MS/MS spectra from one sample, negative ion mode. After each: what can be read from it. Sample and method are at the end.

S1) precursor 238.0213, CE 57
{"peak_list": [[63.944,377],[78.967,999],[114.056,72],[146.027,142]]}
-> Ion C7H12NO4S2-, likely [M-H]- of C7H13NO4S2; structure open. Class: Carboxylic acids and derivatives. Confidence 0.98. It comes off at 1.0 min.
Possible structures for C7H13NO4S2 [M-H]- (probability): 8% CSSCC(NC(=O)C(C)O)C(=O)O (in silico) | 7% CSSCC(NC(C)C(=O)O)C(=O)O (in silico) | 85% something else

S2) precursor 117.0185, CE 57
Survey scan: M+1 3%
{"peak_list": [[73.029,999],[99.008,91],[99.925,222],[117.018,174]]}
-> Ion formula C4H5O4-; adduct and structure open. Confidence 1.00. It comes off at 0.9 min.

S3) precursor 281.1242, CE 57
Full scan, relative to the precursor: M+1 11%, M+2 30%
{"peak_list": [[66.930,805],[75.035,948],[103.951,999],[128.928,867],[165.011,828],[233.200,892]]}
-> Not annotated. It comes off at 0.9 min.

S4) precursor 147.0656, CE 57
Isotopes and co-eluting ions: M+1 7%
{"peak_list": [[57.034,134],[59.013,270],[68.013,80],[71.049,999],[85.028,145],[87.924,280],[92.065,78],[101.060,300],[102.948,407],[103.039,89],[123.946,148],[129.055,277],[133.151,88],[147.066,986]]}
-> Ion formula C6H11O4-; adduct and structure open. Confidence 1.00. It comes off at 0.9 min.

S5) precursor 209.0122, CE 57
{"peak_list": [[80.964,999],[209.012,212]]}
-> Ion C6H9O6S-, likely [M-H]- of C6H10O6S; structure open. Confidence 0.99. It comes off at 0.8 min.
Possible structures for C6H10O6S [M-H]- (probability): 11% CCOC(=O)C(=O)CCS(=O)(=O)O (in silico) | 89% something else

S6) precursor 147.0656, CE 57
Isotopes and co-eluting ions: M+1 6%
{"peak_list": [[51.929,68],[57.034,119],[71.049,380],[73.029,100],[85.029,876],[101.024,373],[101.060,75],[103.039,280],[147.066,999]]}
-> Ion formula C6H11O4-; adduct and structure open. Confidence 1.00. It comes off at 1.0 min.

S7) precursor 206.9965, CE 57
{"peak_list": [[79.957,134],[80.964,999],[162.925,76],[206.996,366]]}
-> Ion C6H7O6S-, likely [M-H]- of C6H8O6S; structure open. Confidence 0.99. It comes off at 1.0 min.
Possible structures for C6H8O6S [M-H]- (probability): 10% 2-(2,5-dioxooxolan-3-yl)ethanesulfonic acid, O=C1CC(CCS(=O)(=O)O)C(=O)O1 | 6% hydroxy-[5-(hydroxymethyl)furan-2-yl]methanesulfonic acid, O=S(=O)(O)C(O)c1ccc(CO)o1 | 84% something else

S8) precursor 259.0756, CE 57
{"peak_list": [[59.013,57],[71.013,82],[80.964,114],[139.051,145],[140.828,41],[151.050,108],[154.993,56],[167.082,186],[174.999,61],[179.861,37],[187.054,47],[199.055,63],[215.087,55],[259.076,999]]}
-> Ion formula C10H15N2O4S-; adduct and structure open. Class: Carboximidic acids and derivatives. Confidence 0.98. It comes off at 1.1 min.

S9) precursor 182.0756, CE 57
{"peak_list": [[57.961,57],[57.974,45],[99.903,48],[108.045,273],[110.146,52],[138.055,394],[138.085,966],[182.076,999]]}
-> No annotation. It comes off at 0.8 min.

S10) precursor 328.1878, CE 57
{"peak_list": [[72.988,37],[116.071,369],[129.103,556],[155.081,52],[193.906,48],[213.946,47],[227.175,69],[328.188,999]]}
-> Ion formula C15H26N3O5-; adduct and structure open. Confidence 0.94. It comes off at 1.0 min.

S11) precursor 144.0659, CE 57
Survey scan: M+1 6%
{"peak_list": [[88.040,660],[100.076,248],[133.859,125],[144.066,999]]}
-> Ion formula C6H10NO3-; adduct and structure open. Confidence 0.93. It comes off at 0.8 min.

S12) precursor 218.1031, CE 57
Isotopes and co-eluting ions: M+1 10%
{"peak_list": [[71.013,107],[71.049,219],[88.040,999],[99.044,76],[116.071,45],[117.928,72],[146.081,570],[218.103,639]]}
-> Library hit: pantothenic acid; C9H17NO5; [M-H]-; CC(C)(CO)C(O)C(=O)NCCC(=O)O. Regioisomers cannot be ruled out by MS2. (Organic oxygen compounds / Organooxygen compounds). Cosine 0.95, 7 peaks. It comes off at 1.0 min.

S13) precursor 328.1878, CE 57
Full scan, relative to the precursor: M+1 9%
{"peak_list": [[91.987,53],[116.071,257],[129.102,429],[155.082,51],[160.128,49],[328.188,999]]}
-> Ion formula C15H26N3O5-; adduct and structure open. Confidence 0.94. It comes off at 0.9 min.

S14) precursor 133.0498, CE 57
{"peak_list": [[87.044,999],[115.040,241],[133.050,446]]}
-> Ion formula C5H9O4-; adduct and structure open. Confidence 0.96. It comes off at 1.1 min.

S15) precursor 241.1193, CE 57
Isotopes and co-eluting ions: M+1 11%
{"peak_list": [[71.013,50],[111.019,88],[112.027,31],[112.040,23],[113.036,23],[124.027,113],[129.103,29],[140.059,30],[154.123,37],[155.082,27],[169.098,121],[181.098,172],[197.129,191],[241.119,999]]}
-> Ion formula C11H17N2O4-; adduct and structure open. Confidence 1.00. It comes off at 1.0 min.

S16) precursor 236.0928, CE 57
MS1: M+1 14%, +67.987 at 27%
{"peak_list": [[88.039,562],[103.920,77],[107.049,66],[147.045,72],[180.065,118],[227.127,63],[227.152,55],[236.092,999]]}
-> Ion C12H14NO4-, likely [M-H]- of C12H15NO4; structure open. Class: Carboxylic acids and derivatives. Confidence 0.96. It comes off at 0.9 min.

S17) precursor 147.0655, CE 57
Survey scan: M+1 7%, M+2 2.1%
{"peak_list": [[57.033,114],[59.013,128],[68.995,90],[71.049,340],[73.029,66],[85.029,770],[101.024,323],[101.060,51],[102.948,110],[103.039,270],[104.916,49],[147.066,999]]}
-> Ion formula probably C6H11O4-. Confidence 0.88. It comes off at 1.1 min.

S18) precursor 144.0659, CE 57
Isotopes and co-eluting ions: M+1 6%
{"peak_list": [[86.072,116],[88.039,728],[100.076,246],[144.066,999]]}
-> Ion formula C6H10NO3-; adduct and structure open. Confidence 0.93. It comes off at 0.9 min.

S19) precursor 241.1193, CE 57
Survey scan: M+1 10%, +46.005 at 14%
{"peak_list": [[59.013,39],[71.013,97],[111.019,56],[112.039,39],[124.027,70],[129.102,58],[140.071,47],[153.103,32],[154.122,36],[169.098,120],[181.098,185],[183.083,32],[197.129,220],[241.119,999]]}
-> Ion formula C11H17N2O4-; adduct and structure open. Confidence 1.00. It comes off at 0.8 min.

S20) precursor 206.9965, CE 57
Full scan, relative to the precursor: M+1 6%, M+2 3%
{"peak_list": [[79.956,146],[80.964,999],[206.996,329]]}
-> Ion C6H7O6S-, likely [M-H]- of C6H8O6S; structure open. Confidence 0.99. It comes off at 0.9 min.
Possible structures for C6H8O6S [M-H]- (probability): 31% hydroxy-[5-(hydroxymethyl)furan-2-yl]methanesulfonic acid, O=S(=O)(O)C(O)c1ccc(CO)o1 | 5% 2-(2,5-dioxooxolan-3-yl)ethanesulfonic acid, O=C1CC(CCS(=O)(=O)O)C(=O)O1 | 5% (4-methyl-2,5-dioxooxolan-3-yl)methanesulfonic acid, CC1C(=O)OC(=O)C1CS(=O)(=O)O | 3% 4.5-Dimethyl-3-hydroxy-2,5-dihydrofuran-2-one sulfate, CC1=C(OS(=O)(=O)O)C(=O)OC1C | 56% something else

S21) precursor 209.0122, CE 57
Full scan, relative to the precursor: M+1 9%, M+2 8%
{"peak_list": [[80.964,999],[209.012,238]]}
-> Ion C6H9O6S-, likely [M-H]- of C6H10O6S; structure open. Confidence 1.00. It comes off at 1.0 min.

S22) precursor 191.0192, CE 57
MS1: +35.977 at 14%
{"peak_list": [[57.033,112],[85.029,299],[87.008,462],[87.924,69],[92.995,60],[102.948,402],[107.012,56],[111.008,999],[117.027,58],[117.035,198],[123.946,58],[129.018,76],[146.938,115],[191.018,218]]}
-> [M-H]- of Citric acid (C6H8O7); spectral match. O=C(O)CC(O)(CC(=O)O)C(=O)O Stereochemistry is not determined. (Carboxylic acids and derivatives). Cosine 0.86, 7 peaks. It comes off at 1.0 min.

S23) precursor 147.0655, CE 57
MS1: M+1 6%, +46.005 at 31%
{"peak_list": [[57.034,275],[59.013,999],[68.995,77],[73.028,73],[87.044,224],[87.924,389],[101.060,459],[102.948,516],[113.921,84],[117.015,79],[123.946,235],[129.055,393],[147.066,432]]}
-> Ion formula C6H11O4-; adduct and structure open. Confidence 0.99. It comes off at 0.8 min.

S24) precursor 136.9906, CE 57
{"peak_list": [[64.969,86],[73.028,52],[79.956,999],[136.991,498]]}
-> Ion C3H5O4S-, likely [M-H]- of C3H6O4S; structure open. Confidence 0.99. It comes off at 0.9 min.
Possible structures for C3H6O4S [M-H]- (probability): 12% 2-oxopropane-1-sulfonic acid, CC(=O)CS(=O)(=O)O | 4% oxiran-2-ylmethanesulfonic acid, O=S(=O)(O)CC1CO1 | 84% something else

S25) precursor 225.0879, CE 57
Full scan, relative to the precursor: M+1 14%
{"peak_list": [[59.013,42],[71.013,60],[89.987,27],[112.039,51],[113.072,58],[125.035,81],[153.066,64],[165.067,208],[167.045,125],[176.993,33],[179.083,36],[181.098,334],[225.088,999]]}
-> Ion formula C10H13N2O4-; adduct and structure open. Class: Carboxylic acids and derivatives. Confidence 1.00. It comes off at 1.0 min.

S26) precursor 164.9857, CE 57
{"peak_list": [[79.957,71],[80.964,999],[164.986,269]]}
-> Ion C4H5O5S-, likely [M-H]- of C4H6O5S; structure open. Confidence 0.99. It comes off at 0.9 min.
Possible structures for C4H6O5S [M-H]- (probability): 20% 5-oxooxolane-3-sulfonic acid, O=C1CC(S(=O)(=O)O)CO1 | 10% 5-oxooxolane-2-sulfonic acid, O=C1CCC(S(=O)(=O)O)O1 | 4% 2-oxooxolane-3-sulfonic acid, O=C1OCCC1S(=O)(=O)O | 66% something else

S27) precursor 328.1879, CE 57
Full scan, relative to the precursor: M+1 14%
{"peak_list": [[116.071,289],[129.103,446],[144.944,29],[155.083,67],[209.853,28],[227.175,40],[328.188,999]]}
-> Ion formula C15H26N3O5-; adduct and structure open. Confidence 0.94. It comes off at 0.9 min.

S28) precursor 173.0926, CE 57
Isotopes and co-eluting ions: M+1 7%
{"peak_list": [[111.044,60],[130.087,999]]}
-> Ion C7H13N2O3-, likely [M-H]- of C7H14N2O3; structure open. Class: Carboxylic acids and derivatives. Confidence 0.99. It comes off at 1.0 min.
Possible structures for C7H14N2O3 [M-H]- (probability): 19% CC(C)CC(NC(N)=O)C(=O)O | 15% 2-(carbamoylamino)-3-methylpentanoic acid, CCC(C)C(NC(N)=O)C(=O)O | 66% something else

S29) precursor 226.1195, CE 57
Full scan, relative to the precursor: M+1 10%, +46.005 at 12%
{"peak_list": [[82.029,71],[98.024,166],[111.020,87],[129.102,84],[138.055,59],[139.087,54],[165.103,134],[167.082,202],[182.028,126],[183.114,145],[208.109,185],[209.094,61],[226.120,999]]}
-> Ion C10H16N3O3-, likely [M-H]- of C10H17N3O3; structure open. Class: Carboxylic acids and derivatives. Confidence 0.96. It comes off at 0.8 min.
Possible structures for C10H17N3O3 [M-H]- (probability): 44% CC(C)CC1NC(=O)C(CC(N)=O)NC1=O | 21% Cordycedipeptide A, CCC(C)C1NC(=O)C(CC(N)=O)NC1=O | 35% something else

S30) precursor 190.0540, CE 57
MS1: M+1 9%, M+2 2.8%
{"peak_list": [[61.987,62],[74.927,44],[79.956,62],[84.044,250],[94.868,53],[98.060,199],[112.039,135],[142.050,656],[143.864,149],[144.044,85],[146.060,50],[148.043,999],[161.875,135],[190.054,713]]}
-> C7H13NO3S, seen as [M-H]-. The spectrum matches N-acetyl-dl-methionine, CSCCC(N=C(C)O)C(=O)O (MSI level 2). Regioisomers cannot be ruled out by MS2. Class: Carboxylic acids and derivatives. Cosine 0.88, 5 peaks. It comes off at 0.8 min.

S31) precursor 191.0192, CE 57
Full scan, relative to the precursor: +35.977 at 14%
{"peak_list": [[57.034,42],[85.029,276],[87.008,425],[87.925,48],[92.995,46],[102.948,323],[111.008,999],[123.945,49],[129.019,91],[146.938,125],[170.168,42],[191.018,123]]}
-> Neutral formula C6H8O7 ([M-H]-); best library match Citric acid, SMILES O=C(O)CC(O)(CC(=O)O)C(=O)O. (Organic acids and derivatives / Carboxylic acids and derivatives). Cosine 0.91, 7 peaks. It comes off at 1.1 min.

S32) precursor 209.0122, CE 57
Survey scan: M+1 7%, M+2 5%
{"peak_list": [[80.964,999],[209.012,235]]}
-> Ion C6H9O6S-, likely [M-H]- of C6H10O6S; structure open. Confidence 1.00. It comes off at 1.1 min.

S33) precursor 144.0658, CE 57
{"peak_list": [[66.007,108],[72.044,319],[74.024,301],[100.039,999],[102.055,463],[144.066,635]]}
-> Ion formula C6H10NO3-; adduct and structure open. Class: Carboxylic acids and derivatives. Confidence 0.98. It comes off at 0.9 min.

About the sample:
Mass spectrometer: Thermo Q Exactive HF hybrid Orbitrap
Run details: material: bacterial growth medium; treatment: vehicle (DMSO); medium: Brain Heart Infusion; dose: 20 µM; run type: medium control; factor: DMSO3
Study: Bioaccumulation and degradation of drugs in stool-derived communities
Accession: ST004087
